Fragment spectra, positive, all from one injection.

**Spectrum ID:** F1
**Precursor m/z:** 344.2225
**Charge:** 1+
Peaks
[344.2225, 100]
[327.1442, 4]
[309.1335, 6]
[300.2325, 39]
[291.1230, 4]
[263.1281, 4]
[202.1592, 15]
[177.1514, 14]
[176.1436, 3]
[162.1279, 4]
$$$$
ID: The ion is C21H30NO3+. Elutes at 5.0 min.
Peaks:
162.1279 C11H16N+
176.1436 C12H18N+
177.1514 C12H19N+•
202.1592 C14H20N+
300.2325 C20H30NO+ loss of CO2
344.2225 precursor

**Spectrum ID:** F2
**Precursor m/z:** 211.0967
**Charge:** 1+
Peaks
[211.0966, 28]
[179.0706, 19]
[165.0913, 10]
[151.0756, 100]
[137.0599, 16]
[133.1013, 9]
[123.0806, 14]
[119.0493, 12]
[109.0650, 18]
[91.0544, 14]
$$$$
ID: The ion is C11H15O4+. Elutes at 5.0 min.
Peaks:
91.0544 C7H7+
109.0650 C7H9O+
119.0493 C8H7O+ loss of C3H8O3
123.0806 C8H11O+ loss of C3H4O3
133.1013 C10H13+ loss of CH2O4
137.0599 C8H9O2+ loss of C3H6O2
151.0756 C9H11O2+ loss of C2H4O2
165.0913 C10H13O2+ loss of CH2O2
179.0706 C10H11O3+ loss of CH4O
211.0966 precursor

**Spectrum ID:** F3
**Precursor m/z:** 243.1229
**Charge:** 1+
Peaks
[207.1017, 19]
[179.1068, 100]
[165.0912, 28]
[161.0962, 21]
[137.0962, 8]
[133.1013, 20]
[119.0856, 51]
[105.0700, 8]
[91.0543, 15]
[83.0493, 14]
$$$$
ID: C12H19O5+; most likely C12H18O5 as [M+H]+. No structure assigned. Elutes at 5.1 min.
Peaks:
83.0493 C5H7O+
91.0543 C7H7+
105.0700 C8H9+
119.0856 C9H11+
133.1013 C10H13+
137.0962 C9H13O+
161.0962 C11H13O+ loss of CH6O4
165.0912 C10H13O2+ loss of C2H6O3
179.1068 C11H15O2+ loss of CH2O2 + H2O
207.1017 C12H15O3+ loss of 2 H2O

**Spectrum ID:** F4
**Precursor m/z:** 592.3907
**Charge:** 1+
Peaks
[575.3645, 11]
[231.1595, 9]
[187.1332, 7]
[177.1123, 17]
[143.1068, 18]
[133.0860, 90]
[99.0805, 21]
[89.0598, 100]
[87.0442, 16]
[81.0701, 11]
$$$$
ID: C26H58NO13+; most likely C26H54O13 as [M+NH4]+. No structure assigned. Likely class: Organooxygen compounds. Elutes at 5.3 min.
Peaks:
81.0701 C6H9+
87.0442 C4H7O2+
89.0598 C4H9O2+
99.0805 C6H11O+
133.0860 C6H13O3+
143.1068 C8H15O2+
177.1123 C8H17O4+
187.1332 C10H19O3+
231.1595 C12H23O4+
575.3645 C26H55O13+ loss of NH3

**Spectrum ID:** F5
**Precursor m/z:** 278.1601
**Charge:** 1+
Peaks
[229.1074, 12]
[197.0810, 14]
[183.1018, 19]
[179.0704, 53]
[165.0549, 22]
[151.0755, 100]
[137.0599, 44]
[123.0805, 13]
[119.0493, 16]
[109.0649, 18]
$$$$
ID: C12H24NO6+; most likely C12H20O6 as [M+NH4]+. No structure assigned. Elutes at 5.3 min.
Peaks:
109.0649 C7H9O+
119.0493 C8H7O+
123.0805 C8H11O+
137.0599 C8H9O2+
151.0755 C9H11O2+
165.0549 C9H9O3+
179.0704 C10H11O3+ loss of C2H13NO3
183.1018 C10H15O3+ loss of C2H9NO3
197.0810 C10H13O4+ loss of C2H11NO2
229.1074 C11H17O5+ loss of CH7NO

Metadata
Source given for the study: Ocean Environmental Samples
Mass spectrometer: Q Exactive
Study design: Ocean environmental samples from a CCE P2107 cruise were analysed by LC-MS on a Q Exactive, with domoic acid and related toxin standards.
Setting: ocean, CCE P2107 cruise
Method: Q Exactive
Study: 220420 CCEP2107JA EnvMetabOrbi
